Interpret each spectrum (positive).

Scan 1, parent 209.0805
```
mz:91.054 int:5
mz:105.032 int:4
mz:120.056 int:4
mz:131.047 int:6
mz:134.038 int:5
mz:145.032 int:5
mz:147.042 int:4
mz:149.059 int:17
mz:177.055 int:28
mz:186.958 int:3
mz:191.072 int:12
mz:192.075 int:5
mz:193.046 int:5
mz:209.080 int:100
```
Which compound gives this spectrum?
Composition C11H13O4+; not identified further. RT 2.9 min.
Peak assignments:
  209.080 precursor
  177.055 C10H9O3+ loss of CH4O
  149.059 C9H9O2+ loss of C2H4O2
  120.056 C8H8O+•
  91.054 C7H7+ loss of C4H6O4
Candidates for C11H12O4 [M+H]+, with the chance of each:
  Sinapaldehyde, COc1cc(C=CC=O)cc(OC)c1O: 0.20
  5,8-dihydroxy-3-methoxy-3,4-dihydro-2H-naphthalen-1-one, COC1CC(=O)c2c(O)ccc(O)c2C1: 0.05
  none of these: 0.75

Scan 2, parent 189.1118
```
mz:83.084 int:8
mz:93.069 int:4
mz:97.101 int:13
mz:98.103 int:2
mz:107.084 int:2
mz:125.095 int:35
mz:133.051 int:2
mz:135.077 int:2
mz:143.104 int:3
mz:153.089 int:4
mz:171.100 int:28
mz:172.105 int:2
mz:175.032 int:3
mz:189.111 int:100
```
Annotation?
Putatively Azelaic acid (C9H16O4, [M+H]+): O=C(O)CCCCCCCC(=O)O Lipid shorthand: FA 9:1;O2. Compound class: Lipids and lipid-like molecules / Fatty Acyls. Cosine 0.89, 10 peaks. RT 3.0 min.
Peak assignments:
  189.111 precursor
  125.095 C8H13O+ loss of CH2O2 + H2O
  97.101 C7H13+ loss of C2H4O4

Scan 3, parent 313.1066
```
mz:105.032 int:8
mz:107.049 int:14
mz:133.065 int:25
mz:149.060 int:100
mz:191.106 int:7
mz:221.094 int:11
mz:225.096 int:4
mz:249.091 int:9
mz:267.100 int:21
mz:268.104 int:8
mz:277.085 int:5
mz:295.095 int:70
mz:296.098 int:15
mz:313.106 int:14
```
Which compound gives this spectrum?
Ion C18H17O5+, likely [M+H]+ of C18H16O5; structure open. RT 3.1 min.
Peak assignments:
  313.106 precursor
  295.095 C18H15O4+ loss of H2O
  277.085 C18H13O3+ loss of 2 H2O
  267.100 C17H15O3+ loss of CH2O2
  249.091 C17H13O2+ loss of CH2O2 + H2O
  149.060 C9H9O2+ loss of C9H8O3
  133.065 C9H9O+ loss of C9H8O4
  107.049 C7H7O+
  105.032 C7H5O+

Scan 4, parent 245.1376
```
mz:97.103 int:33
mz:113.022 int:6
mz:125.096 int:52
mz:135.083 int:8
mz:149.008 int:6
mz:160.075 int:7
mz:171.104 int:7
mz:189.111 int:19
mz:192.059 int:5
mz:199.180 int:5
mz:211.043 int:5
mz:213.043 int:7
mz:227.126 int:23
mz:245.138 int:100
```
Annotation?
Composition C12H21O5+; not identified further. RT 2.9 min.
Peak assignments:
  245.138 precursor
  227.126 C12H19O4+ loss of H2O
  189.111 C9H17O4+ loss of C3H4O
  125.096 C8H13O+ loss of C4H8O4

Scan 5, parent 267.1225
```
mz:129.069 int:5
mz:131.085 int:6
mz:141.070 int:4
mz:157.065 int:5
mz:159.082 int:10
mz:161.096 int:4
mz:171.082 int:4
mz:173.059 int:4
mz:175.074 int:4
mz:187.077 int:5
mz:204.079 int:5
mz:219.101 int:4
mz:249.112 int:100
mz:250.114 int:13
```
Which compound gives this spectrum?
Composition C14H19O5+; not identified further. RT 2.7 min.
Peak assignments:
  249.112 C14H17O4+ loss of H2O
  175.074 C11H11O2+ loss of C3H8O3
  161.096 C11H13O+ loss of C3H6O4
  157.065 C11H9O+ loss of C3H10O4
  141.070 C11H9+ loss of C3H10O5
  131.085 C10H11+ loss of C4H8O5
  129.069 C10H9+ loss of C4H10O5

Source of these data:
Sample origin: Homo sapiens
Mass spectrometer: maXis
Sample: material: feces
Data set: Danone fermentation study
